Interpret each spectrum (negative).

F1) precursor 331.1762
59.0138,"100" "C2H3O2-"
87.0086,"14" "C3H3O3-"
271.1185,"13" "C13H19O6-"
331.1777,"10" "C16H27O7- (precursor)"
Annotation?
Ion formula C16H27O7-; adduct and structure open. Retention time: 9.2 min. Energy setting: 30.

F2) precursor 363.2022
57.0345,"48" "C3H5O-"
59.0138,"100" "C2H3O2-"
85.0273,"39"
86.9174,"35"
99.0452,"41" "C5H7O2-"
113.0610,"57" "C6H9O2-"
209.9834,"34"
What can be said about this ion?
Ion formula C17H31O8-; adduct and structure open. Retention time: 9.2 min. Energy setting: 30.

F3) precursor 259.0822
59.0139,"48" "C2H3O2-"
61.9167,"15"
73.0294,"20" "C3H5O2-"
87.0087,"100" "C3H3O3-"
125.9452,"12"
128.0594,"13"
143.0712,"17" "C7H11O3-"
221.1404,"15"
259.0852,"27" "C11H15O7- (precursor)"
What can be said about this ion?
Ion formula C11H15O7-; adduct and structure open. Retention time: 9.2 min. Energy setting: 30.

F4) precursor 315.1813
59.0139,"100" "C2H3O2-"
87.0092,"31" "C3H3O3-"
87.0446,"15" "C4H7O2-"
99.0457,"19" "C5H7O2-"
193.8739,"12"
313.2577,"14"
315.1824,"32" "C16H27O6- (precursor)"
What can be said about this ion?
Ion formula C16H27O6-; adduct and structure open. Retention time: 9.2 min. Energy setting: 30.

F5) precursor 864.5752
168.0433,"5" "C4H11NO4P-"
224.0717,"2"
259.2431,"3"
277.2175,"3"
279.1936,"4"
279.2330,"100" "C18H31O2-"
280.2374,"6"
303.2332,"43" "C20H31O2-"
303.2757,"3"
304.2378,"4"
305.2485,"4" "C20H33O2-"
504.3210,"2"
528.3140,"2"
790.5382,"16" "C45H77NO8P-"
791.5444,"2"
Identity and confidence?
Head-group and chain ions give phosphatidylcholine: PC 18:2_20:4, C46H80NO8P, [M+CH3COO]-. Retention time: 9.2 min. Energy setting: 30.

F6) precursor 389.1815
57.0346,"7" "C3H5O-"
59.0138,"100" "C2H3O2-"
87.0087,"13" "C3H3O3-"
142.8578,"6"
148.1233,"5"
155.8343,"5"
215.2179,"5"
What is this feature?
Ion formula C18H29O9-; adduct and structure open. Retention time: 9.2 min. Energy setting: 30.

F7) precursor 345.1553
57.0346,"18" "C3H5O-"
59.0139,"100" "C2H3O2-"
87.0089,"29" "C3H3O3-"
97.0665,"12" "C6H9O-"
108.9026,"16"
345.1531,"25" "C16H25O8- (precursor)"
What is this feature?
Ion formula C16H25O8-; adduct and structure open. Retention time: 9.2 min. Energy setting: 30.

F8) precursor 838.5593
116.9949,"11"
255.2332,"100" "C16H31O2-"
257.2292,"15"
261.1850,"10"
267.2344,"26"
289.2178,"58" "C19H29O2-"
301.2196,"49"
506.5682,"9" "C35H72N-"
764.5237,"34" "C43H75NO8P-"
Best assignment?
Level 3: PC 17:1_19:4 | C44H78NO8P | [M+CH3COO]-. Retention time: 9.2 min. Energy setting: 30.

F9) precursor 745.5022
152.9965,"23" "C3H6O5P-"
253.2208,"14"
255.2333,"37" "C16H31O2-"
267.2324,"79" "C17H31O2-"
279.2327,"100" "C18H31O2-"
297.2432,"15" "C18H33O3-"
339.9719,"10"
354.2751,"10"
745.5011,"55" "C40H74O10P- (precursor)"
Identity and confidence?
PG 34:2, C40H75O10P, [M-H]-; phosphatidylglycerol (or its isomer BMP) by its class-specific fragments. Only the total of carbons and double bonds is known. Retention time: 9.2 min. Energy setting: 30.

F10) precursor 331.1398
57.0346,"9" "C3H5O-"
59.0138,"100" "C2H3O2-"
87.0090,"16" "C3H3O3-"
148.8239,"7"
214.9990,"7"
271.1199,"19"
298.1557,"7"
Which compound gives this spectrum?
Ion formula C15H23O8-; adduct and structure open. Retention time: 9.3 min. Energy setting: 30.

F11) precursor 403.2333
59.0140,"100" "C2H3O2-"
97.0657,"18" "C6H9O-"
133.1066,"15"
306.9372,"14"
Best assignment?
Ion formula C20H35O8-; adduct and structure open. Retention time: 9.3 min. Energy setting: 30.

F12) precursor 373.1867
57.0345,"21" "C3H5O-"
59.0140,"100" "C2H3O2-"
59.9559,"15"
87.0090,"26" "C3H3O3-"
104.9646,"18"
113.0615,"33" "C6H9O2-"
173.8083,"15"
313.1649,"26" "C16H25O6-"
318.8878,"17"
373.1890,"34" "C18H29O8- (precursor)"
What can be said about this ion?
Ion formula C18H29O8-; adduct and structure open. Retention time: 9.3 min. Energy setting: 30.

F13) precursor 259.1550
59.0140,"59" "C2H3O2-"
74.0287,"13"
74.0367,"13"
87.0087,"100" "C3H3O3-"
99.0452,"17" "C5H7O2-"
111.0815,"15" "C7H11O-"
127.0397,"17" "C6H7O3-"
259.1532,"25" "C13H23O5- (precursor)"
Annotation?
Ion formula C13H23O5-; adduct and structure open. Retention time: 9.3 min. Energy setting: 30.

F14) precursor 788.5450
165.8690,"3"
239.2018,"45" "C15H27O2-"
267.2331,"100" "C17H31O2-"
267.2704,"4" "C18H35O-"
268.2384,"6"
279.2372,"3"
415.1243,"3"
464.2793,"5" "C22H43NO7P-"
714.5100,"24" "C39H73NO8P-"
715.5150,"4"
Which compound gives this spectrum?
Lipid: PC 15:1_17:1 (C40H76NO8P, [M+CH3COO]-). Retention time: 9.3 min. Energy setting: 30.

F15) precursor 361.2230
59.0138,"100" "C2H3O2-"
73.0296,"24" "C3H5O2-"
160.1092,"20"
272.7745,"25"
Annotation?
Ion formula C18H33O7-; adduct and structure open. Retention time: 9.3 min. Energy setting: 30.

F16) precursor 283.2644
59.0138,"1" "C2H3O2-"
83.0500,"1" "C5H7O-"
99.0449,"1" "C5H7O2-"
201.0241,"1"
239.1649,"1"
283.2643,"100" "C18H35O2- (precursor)"
Which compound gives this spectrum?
Ion formula C18H35O2-; adduct and structure open. Likely class: Fatty Acyls. May be an in-source fragment. Retention time: 9.3 min. Energy setting: 30.

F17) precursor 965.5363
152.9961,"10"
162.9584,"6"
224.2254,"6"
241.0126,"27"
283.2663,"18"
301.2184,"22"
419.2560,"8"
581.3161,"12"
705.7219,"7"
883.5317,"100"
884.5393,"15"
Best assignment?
No confident match or formula. Retention time: 9.3 min. Energy setting: 30.

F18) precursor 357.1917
58.9977,"25"
59.0140,"100" "C2H3O2-"
87.0087,"63" "C3H3O3-"
143.0719,"32" "C7H11O3-"
Best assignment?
Ion formula C18H29O7-; adduct and structure open. Retention time: 9.3 min. Energy setting: 30.

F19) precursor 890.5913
168.0446,"5" "C11H6NO-"
224.0688,"3"
303.2331,"91" "C20H31O2-"
304.2379,"6"
305.2034,"3"
305.2487,"100" "C20H33O2-"
305.2948,"3"
306.2522,"7"
512.3201,"3"
528.3118,"5"
530.3274,"5"
816.5530,"24" "C47H79NO8P-"
817.5591,"4"
Which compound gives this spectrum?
Lipid: PC 20:3_20:4 (C48H82NO8P, [M+CH3COO]-). Chain lengths come from the fragments; sn-positions and double-bond positions are open. Retention time: 9.3 min. Energy setting: 30.

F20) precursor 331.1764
59.0138,"100" "C2H3O2-"
60.0820,"7"
87.0087,"14" "C3H3O3-"
191.7720,"8"
271.1192,"15" "C13H19O6-"
331.1788,"13" "C16H27O7- (precursor)"
Annotation?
Ion formula C16H27O7-; adduct and structure open. Retention time: 9.3 min. Energy setting: 30.

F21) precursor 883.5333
96.9696,"1"
152.9958,"11" "C3H6O5P-"
203.1804,"1"
223.0014,"7" "C6H8O7P-"
241.0120,"34" "C6H10O8P-"
257.2276,"6" "C19H29-"
259.0225,"3" "C6H12O9P-"
283.2644,"37" "C18H35O2-"
284.2680,"2"
297.0380,"5" "C9H14O9P-"
301.2174,"27" "C20H29O2-"
302.2210,"2"
315.0489,"2" "C9H16O10P-"
419.2569,"15" "C21H40O6P-"
420.2600,"1"
437.2086,"1"
437.2708,"1"
581.3101,"15" "C27H50O11P-"
582.3140,"2"
599.3182,"3"
883.5341,"100" "C47H80O13P- (precursor)"
What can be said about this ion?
[M-H]- of PI 18:0_20:5, C47H81O13P (rule-based lipid annotation). Possibly an in-source product of F17. Retention time: 9.3 min. Energy setting: 30.

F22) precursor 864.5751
168.0425,"7" "C4H11NO4P-"
224.0699,"4"
257.2277,"3"
259.2440,"6" "C19H31-"
279.2329,"48" "C18H31O2-"
280.2370,"4"
281.2487,"100" "C18H33O2-"
282.2526,"5"
301.2170,"21" "C20H29O2-"
303.2331,"81" "C20H31O2-"
304.2356,"5"
504.3087,"6" "C25H47NO7P-"
526.2945,"3"
790.5394,"30" "C45H77NO8P-"
791.5413,"5"
Which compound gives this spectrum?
Fragments are those of a phosphatidylcholine. Mass fits PC 38:6, C46H80NO8P, as [M+CH3COO]-. Only the total of carbons and double bonds is known. Retention time: 9.3 min. Energy setting: 30.

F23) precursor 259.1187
57.0345,"18" "C3H5O-"
59.0140,"56" "C2H3O2-"
87.0086,"69" "C3H3O3-"
87.0446,"14" "C4H7O2-"
99.0455,"16" "C5H7O2-"
127.1616,"13"
259.1194,"100" "C12H19O6- (precursor)"
Best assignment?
Ion formula C12H19O6-; adduct and structure open. Retention time: 9.3 min. Energy setting: 30.

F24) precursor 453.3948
59.0138,"100" "C2H3O2-"
161.8982,"12"
239.7460,"12"
411.3845,"57" "C26H51O3-"
453.3966,"60" "C28H53O4- (precursor)"
What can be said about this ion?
Ion formula C28H53O4-; adduct and structure open. Likely class: Fatty Acyls. Retention time: 9.3 min. Energy setting: 30.
Ranked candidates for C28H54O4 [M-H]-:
18-acetyloxy-2-ethyl-2-hexyloctadecanoic acid, CCCCCCC(CC)(CCCCCCCCCCCCCCCCOC(C)=O)C(=O)O 5%
12-acetyloxy-2-ethyl-2-hexyloctadecanoic acid, CCCCCCC(CCCCCCCCCC(CC)(CCCCCC)C(=O)O)OC(C)=O 5%
not listed 90%

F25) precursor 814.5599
251.2018,"64" "C16H27O2-"
253.2177,"53" "C16H29O2-"
277.2188,"11"
279.2330,"100" "C18H31O2-"
281.2490,"51" "C18H33O2-"
291.2325,"13" "C19H31O2-"
740.5215,"45"
Best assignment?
Fragments are those of a phosphatidylcholine. Mass fits PC 34:3, C42H78NO8P, as [M+CH3COO]-. Sum composition; the individual chains are not resolved. Retention time: 9.3 min. Energy setting: 30.

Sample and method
Source: Caenorhabditis elegans
Mass spectrometer: Thermo Orbitrap ID-X Tribrid
Time: day 1 adult
Material: whole worms (day 1 adults)
Medium: NGM plates with OP50, 51 mM NaCl
Method: negative mode lipidomics, C18
Genotype: osm-8(dr170) mutant
Sample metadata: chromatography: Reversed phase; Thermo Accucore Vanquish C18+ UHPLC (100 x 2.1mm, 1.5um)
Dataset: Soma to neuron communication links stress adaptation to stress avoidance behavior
